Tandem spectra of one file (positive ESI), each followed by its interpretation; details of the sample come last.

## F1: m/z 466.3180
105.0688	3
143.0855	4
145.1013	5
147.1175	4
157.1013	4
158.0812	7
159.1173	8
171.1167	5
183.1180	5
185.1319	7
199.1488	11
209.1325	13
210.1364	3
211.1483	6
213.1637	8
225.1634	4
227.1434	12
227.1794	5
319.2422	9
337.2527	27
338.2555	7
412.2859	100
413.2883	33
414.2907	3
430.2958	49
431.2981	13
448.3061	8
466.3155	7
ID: C26H43NO6, seen as [M+H]+. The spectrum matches glycocholic acid, CC(CCC(O)=NCC(=O)O)C1CCC2C3C(O)CC4CC(O)CCC4(C)C3CC(O)C12C (MSI level 2). Elutes at 183 s.
Annotated peaks: m/z 466.3155 precursor; m/z 448.3061 C26H42NO5+; m/z 430.2958 C26H40NO4+; m/z 412.2859 C26H38NO3+; m/z 337.2527 C24H33O+; m/z 319.2422 C24H31+; m/z 227.1794 C17H23+; m/z 227.1434 C16H19O+; m/z 225.1634 C17H21+; m/z 213.1637 C16H21+; m/z 211.1483 C16H19+; m/z 209.1325 C16H17+; m/z 199.1488 C15H19+; m/z 185.1319 C14H17+; m/z 183.1180 C14H15+; m/z 171.1167 C13H15+; m/z 159.1173 C12H15+; m/z 158.0812 C7H12NO3+; m/z 157.1013 C12H13+

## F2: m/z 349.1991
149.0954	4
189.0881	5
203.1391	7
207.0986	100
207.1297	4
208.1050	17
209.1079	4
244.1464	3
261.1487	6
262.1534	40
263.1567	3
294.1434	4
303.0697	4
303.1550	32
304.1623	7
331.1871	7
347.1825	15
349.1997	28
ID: Likely formula C18H30O5 ([M+Na]+, ion C18H30NaO5+). (p = 0.92). Elutes at 197 s.
Annotated peaks: m/z 349.1997 precursor; m/z 331.1871 C18H28NaO4+; m/z 303.1550 C16H24NaO4+; m/z 261.1487 C16H21O3+; m/z 207.0986 C10H16NaO3+; m/z 189.0881 C10H14NaO2+

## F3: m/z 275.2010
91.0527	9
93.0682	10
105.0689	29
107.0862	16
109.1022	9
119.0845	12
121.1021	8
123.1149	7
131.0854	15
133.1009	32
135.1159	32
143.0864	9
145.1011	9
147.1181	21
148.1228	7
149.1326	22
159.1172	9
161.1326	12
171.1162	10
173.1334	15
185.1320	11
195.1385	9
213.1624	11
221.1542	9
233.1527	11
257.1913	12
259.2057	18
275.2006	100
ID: The ion is C18H27O2+. (p = 1.00). Elutes at 292 s.
Annotated peaks: m/z 275.2006 precursor; m/z 257.1913 C18H25O+; m/z 233.1527 C15H21O2+; m/z 221.1542 C14H21O2+; m/z 213.1624 C16H21+; m/z 195.1385 C12H19O2+; m/z 185.1320 C14H17+; m/z 173.1334 C13H17+; m/z 171.1162 C13H15+; m/z 161.1326 C12H17+; m/z 159.1172 C12H15+; m/z 149.1326 C11H17+; m/z 145.1011 C11H13+; m/z 143.0864 C11H11+; m/z 135.1159 C10H15+; m/z 133.1009 C10H13+; m/z 131.0854 C10H11+; m/z 121.1021 C9H13+; m/z 119.0845 C9H11+; m/z 109.1022 C8H13+; m/z 107.0862 C8H11+; m/z 105.0689 C8H9+

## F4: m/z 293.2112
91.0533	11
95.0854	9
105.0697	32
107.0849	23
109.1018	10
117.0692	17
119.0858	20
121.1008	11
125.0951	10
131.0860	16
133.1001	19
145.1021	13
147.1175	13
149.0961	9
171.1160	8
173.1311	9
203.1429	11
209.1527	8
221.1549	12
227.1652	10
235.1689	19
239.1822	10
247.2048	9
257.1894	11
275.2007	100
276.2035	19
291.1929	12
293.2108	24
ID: The ion is C18H29O3+. (p = 1.00). Elutes at 296 s.
Annotated peaks: m/z 293.2108 precursor; m/z 275.2007 C18H27O2+; m/z 257.1894 C18H25O+; m/z 247.2048 C17H27O+; m/z 235.1689 C15H23O2+; m/z 227.1652 C13H23O3+; m/z 221.1549 C14H21O2+; m/z 209.1527 C13H21O2+; m/z 203.1429 C14H19O+; m/z 149.0961 C10H13O+; m/z 147.1175 C11H15+; m/z 145.1021 C11H13+; m/z 133.1001 C10H13+; m/z 131.0860 C10H11+; m/z 125.0951 C8H13O+; m/z 121.1008 C9H13+; m/z 119.0858 C9H11+; m/z 117.0692 C9H9+; m/z 109.1018 C8H13+; m/z 107.0849 C8H11+; m/z 105.0697 C8H9+; m/z 95.0854 C7H11+; m/z 91.0533 C7H7+

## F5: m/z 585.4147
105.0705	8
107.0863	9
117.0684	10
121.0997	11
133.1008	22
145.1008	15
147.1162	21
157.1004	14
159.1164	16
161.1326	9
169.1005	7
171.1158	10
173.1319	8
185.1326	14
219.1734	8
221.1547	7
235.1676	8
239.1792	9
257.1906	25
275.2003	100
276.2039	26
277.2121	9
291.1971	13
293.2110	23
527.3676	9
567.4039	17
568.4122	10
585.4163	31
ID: The ion is C36H57O6+. (p = 0.95). Elutes at 298 s.
Annotated peaks: m/z 585.4163 precursor; m/z 568.4122 C36H56O5+•; m/z 567.4039 C36H55O5+; m/z 293.2110 C18H29O3+; m/z 291.1971 C18H27O3+; m/z 275.2003 C18H27O2+; m/z 257.1906 C18H25O+; m/z 239.1792 C18H23+; m/z 235.1676 C15H23O2+; m/z 221.1547 C14H21O2+; m/z 219.1734 C15H23O+; m/z 185.1326 C14H17+; m/z 173.1319 C13H17+; m/z 171.1158 C13H15+; m/z 169.1005 C13H13+; m/z 161.1326 C12H17+; m/z 159.1164 C12H15+; m/z 157.1004 C12H13+; m/z 147.1162 C11H15+; m/z 145.1008 C11H13+; m/z 133.1008 C10H13+; m/z 107.0863 C8H11+; m/z 105.0705 C8H9+

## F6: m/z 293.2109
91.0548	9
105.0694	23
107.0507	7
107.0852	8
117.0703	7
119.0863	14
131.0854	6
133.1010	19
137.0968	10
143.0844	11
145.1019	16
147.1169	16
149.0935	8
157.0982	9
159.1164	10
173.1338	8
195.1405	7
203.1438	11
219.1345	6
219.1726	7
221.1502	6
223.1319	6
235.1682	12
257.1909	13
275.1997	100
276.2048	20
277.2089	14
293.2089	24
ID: The ion is C18H29O3+. (p = 1.00). Elutes at 322 s.
Annotated peaks: m/z 293.2089 precursor; m/z 275.1997 C18H27O2+; m/z 257.1909 C18H25O+; m/z 235.1682 C15H23O2+; m/z 223.1319 C13H19O3+; m/z 203.1438 C14H19O+; m/z 159.1164 C12H15+; m/z 147.1169 C11H15+; m/z 145.1019 C11H13+; m/z 143.0844 C11H11+; m/z 137.0968 C9H13O+; m/z 133.1010 C10H13+; m/z 131.0854 C10H11+; m/z 119.0863 C9H11+; m/z 117.0703 C9H9+; m/z 107.0852 C8H11+; m/z 105.0694 C8H9+; m/z 91.0548 C7H7+

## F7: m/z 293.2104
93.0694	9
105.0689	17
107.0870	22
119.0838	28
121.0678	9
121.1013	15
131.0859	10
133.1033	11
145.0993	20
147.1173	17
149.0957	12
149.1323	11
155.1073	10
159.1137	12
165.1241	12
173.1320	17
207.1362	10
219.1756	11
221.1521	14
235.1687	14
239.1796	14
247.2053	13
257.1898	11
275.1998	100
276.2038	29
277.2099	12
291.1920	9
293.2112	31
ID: The ion is C18H29O3+. (p = 0.99). Elutes at 323 s.
Annotated peaks: m/z 293.2112 precursor; m/z 275.1998 C18H27O2+; m/z 257.1898 C18H25O+; m/z 247.2053 C17H27O+; m/z 239.1796 C18H23+; m/z 235.1687 C15H23O2+; m/z 221.1521 C14H21O2+; m/z 219.1756 C15H23O+; m/z 173.1320 C13H17+; m/z 155.1073 C9H15O2+; m/z 149.1323 C11H17+; m/z 149.0957 C10H13O+; m/z 147.1173 C11H15+; m/z 131.0859 C10H11+; m/z 121.1013 C9H13+; m/z 105.0689 C8H9+; m/z 93.0694 C7H9+
Structure candidates for C18H28O3 [M+H]+, most likely first: FA 18:4+1O, CCC=CCC1C(=O)C=CC1CCCCCCCC(=O)O (7%); CCC1OC(=O)CCCCCCCC=CC2C1CC1OC12 (3%); something else (90%)

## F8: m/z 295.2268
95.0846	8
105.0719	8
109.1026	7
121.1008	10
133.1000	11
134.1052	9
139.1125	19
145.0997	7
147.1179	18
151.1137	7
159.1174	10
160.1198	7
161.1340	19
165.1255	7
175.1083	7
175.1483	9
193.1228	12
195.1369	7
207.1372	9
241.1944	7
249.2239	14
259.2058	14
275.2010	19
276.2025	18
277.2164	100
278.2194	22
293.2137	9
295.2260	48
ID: The ion is C18H31O3+. (p = 1.00). Elutes at 337 s.
Annotated peaks: m/z 295.2260 precursor; m/z 277.2164 C18H29O2+; m/z 259.2058 C18H27O+; m/z 241.1944 C18H25+; m/z 207.1372 C13H19O2+; m/z 195.1369 C12H19O2+; m/z 193.1228 C12H17O2+; m/z 175.1483 C13H19+; m/z 159.1174 C12H15+; m/z 139.1125 C9H15O+; m/z 133.1000 C10H13+; m/z 121.1008 C9H13+; m/z 95.0846 C7H11+

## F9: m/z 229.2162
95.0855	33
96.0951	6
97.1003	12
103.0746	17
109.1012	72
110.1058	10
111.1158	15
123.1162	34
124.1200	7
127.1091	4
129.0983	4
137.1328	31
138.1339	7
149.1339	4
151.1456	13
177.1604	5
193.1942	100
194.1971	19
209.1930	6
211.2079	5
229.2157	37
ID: Likely formula C14H28O2 ([M+H]+, ion C14H29O2+). (p = 0.97). Elutes at 428 s.
Annotated peaks: m/z 229.2157 precursor; m/z 193.1942 C14H25+; m/z 123.1162 C9H15+; m/z 111.1158 C8H15+; m/z 109.1012 C8H13+; m/z 103.0746 C5H11O2+; m/z 97.1003 C7H13+; m/z 95.0855 C7H11+

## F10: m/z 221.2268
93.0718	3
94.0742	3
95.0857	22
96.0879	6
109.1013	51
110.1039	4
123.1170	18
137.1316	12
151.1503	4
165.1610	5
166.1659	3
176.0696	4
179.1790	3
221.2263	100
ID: The ion is C16H29+. (p = 0.92). Elutes at 501 s.
Annotated peaks: m/z 221.2263 precursor; m/z 179.1790 C13H23+; m/z 137.1316 C10H17+; m/z 123.1170 C9H15+; m/z 109.1013 C8H13+; m/z 95.0857 C7H11+

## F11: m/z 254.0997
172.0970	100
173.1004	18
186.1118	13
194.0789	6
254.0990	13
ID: Likely formula C10H17NO5 ([M+Na]+, ion C10H17NNaO5+). (p = 0.91). Elutes at 570 s.
Annotated peaks: m/z 254.0990 precursor; m/z 194.0789 C8H13NNaO3+; m/z 186.1118 C9H16NO3+; m/z 172.0970 C8H14NO3+
Structure candidates for C10H17NO5 [M+Na]+, most likely first: 2-[acetyl(2-acetyloxyethyl)amino]ethyl acetate, CC(=O)OCCN(CCOC(C)=O)C(C)=O (42%); (2-acetamido-3-acetyloxybutyl) acetate, CC(=O)NC(COC(C)=O)C(C)OC(C)=O (4%); CC(=O)OCC(COC(C)=O)N(C)C(C)=O (in silico) (3%); something else (51%)

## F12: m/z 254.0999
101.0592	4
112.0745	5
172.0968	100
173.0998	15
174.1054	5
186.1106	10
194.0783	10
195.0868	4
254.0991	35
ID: Likely formula C10H17NO5 ([M+Na]+, ion C10H17NNaO5+). Class: Carboxylic acids and derivatives. (p = 0.91). Elutes at 638 s.
Annotated peaks: m/z 254.0991 precursor; m/z 194.0783 C8H13NNaO3+; m/z 172.0968 C8H14NO3+; m/z 101.0592 C5H9O2+
Structure candidates for C10H17NO5 [M+Na]+, most likely first: 2-[acetyl(2-acetyloxyethyl)amino]ethyl acetate, CC(=O)OCCN(CCOC(C)=O)C(C)=O (42%); (2-acetamido-3-acetyloxybutyl) acetate, CC(=O)NC(COC(C)=O)C(C)OC(C)=O (4%); CC(=O)OCC(COC(C)=O)N(C)C(C)=O (in silico) (3%); something else (51%)

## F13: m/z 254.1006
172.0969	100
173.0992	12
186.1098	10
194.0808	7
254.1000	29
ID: Likely formula C10H17NO5 ([M+Na]+, ion C10H17NNaO5+). (p = 0.91). Elutes at 639 s.
Annotated peaks: m/z 254.1000 precursor; m/z 194.0808 C10H12NO3+; m/z 172.0969 C8H14NO3+
Structure candidates for C10H17NO5 [M+Na]+, most likely first: 2-[acetyl(2-acetyloxyethyl)amino]ethyl acetate, CC(=O)OCCN(CCOC(C)=O)C(C)=O (42%); (2-acetamido-3-acetyloxybutyl) acetate, CC(=O)NC(COC(C)=O)C(C)OC(C)=O (4%); CC(=O)OCC(COC(C)=O)N(C)C(C)=O (in silico) (3%); something else (51%)

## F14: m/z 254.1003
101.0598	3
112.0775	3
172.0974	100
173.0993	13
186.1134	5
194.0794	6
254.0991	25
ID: Likely formula C10H17NO5 ([M+Na]+, ion C10H17NNaO5+). (p = 0.91). Elutes at 672 s.
Annotated peaks: m/z 254.0991 precursor; m/z 194.0794 C8H13NNaO3+; m/z 186.1134 C9H16NO3+; m/z 172.0974 C8H14NO3+
Structure candidates for C10H17NO5 [M+Na]+, most likely first: 2-[acetyl(2-acetyloxyethyl)amino]ethyl acetate, CC(=O)OCCN(CCOC(C)=O)C(C)=O (42%); (2-acetamido-3-acetyloxybutyl) acetate, CC(=O)NC(COC(C)=O)C(C)OC(C)=O (4%); CC(=O)OCC(COC(C)=O)N(C)C(C)=O (in silico) (3%); something else (51%)

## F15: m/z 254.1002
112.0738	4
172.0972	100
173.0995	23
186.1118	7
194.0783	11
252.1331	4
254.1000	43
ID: Likely formula C10H17NO5 ([M+Na]+, ion C10H17NNaO5+). Class: Carboxylic acids and derivatives. (p = 0.91). Elutes at 701 s.
Annotated peaks: m/z 254.1000 precursor; m/z 194.0783 C8H13NNaO3+; m/z 186.1118 C9H16NO3+; m/z 172.0972 C8H14NO3+
Structure candidates for C10H17NO5 [M+Na]+, most likely first: 2-[acetyl(2-acetyloxyethyl)amino]ethyl acetate, CC(=O)OCCN(CCOC(C)=O)C(C)=O (42%); (2-acetamido-3-acetyloxybutyl) acetate, CC(=O)NC(COC(C)=O)C(C)OC(C)=O (4%); CC(=O)OCC(COC(C)=O)N(C)C(C)=O (in silico) (3%); something else (51%)

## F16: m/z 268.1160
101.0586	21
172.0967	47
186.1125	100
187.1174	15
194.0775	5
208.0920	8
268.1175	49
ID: Likely formula C11H19NO5 ([M+Na]+, ion C11H19NNaO5+). Class: Carboxylic acids and derivatives. (p = 0.96). Elutes at 714 s.
Annotated peaks: m/z 268.1175 precursor; m/z 194.0775 C8H13NNaO3+; m/z 186.1125 C9H16NO3+; m/z 172.0967 C8H14NO3+; m/z 101.0586 C5H9O2+
Structure candidates for C11H19NO5 [M+Na]+, most likely first: CCC(=O)OCCN(CCOC(C)=O)C(C)=O (in silico) (11%); 2-[formyl(2-propanoyloxyethyl)amino]ethyl propanoate, CCC(=O)OCCN(C=O)CCOC(=O)CC (9%); something else (80%)

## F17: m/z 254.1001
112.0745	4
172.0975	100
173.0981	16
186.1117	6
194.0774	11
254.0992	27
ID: Likely formula C10H17NO5 ([M+Na]+, ion C10H17NNaO5+). Class: Carboxylic acids and derivatives. (p = 0.91). Elutes at 733 s.
Annotated peaks: m/z 254.0992 precursor; m/z 194.0774 C8H13NNaO3+; m/z 186.1117 C9H16NO3+; m/z 172.0975 C8H14NO3+
Structure candidates for C10H17NO5 [M+Na]+, most likely first: 2-[acetyl(2-acetyloxyethyl)amino]ethyl acetate, CC(=O)OCCN(CCOC(C)=O)C(C)=O (42%); (2-acetamido-3-acetyloxybutyl) acetate, CC(=O)NC(COC(C)=O)C(C)OC(C)=O (4%); CC(=O)OCC(COC(C)=O)N(C)C(C)=O (in silico) (3%); something else (51%)

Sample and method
Species: Cyanobacteria
Acquired on: maXis
Project: Cyanobacteria Plate 32 33 34
Accession: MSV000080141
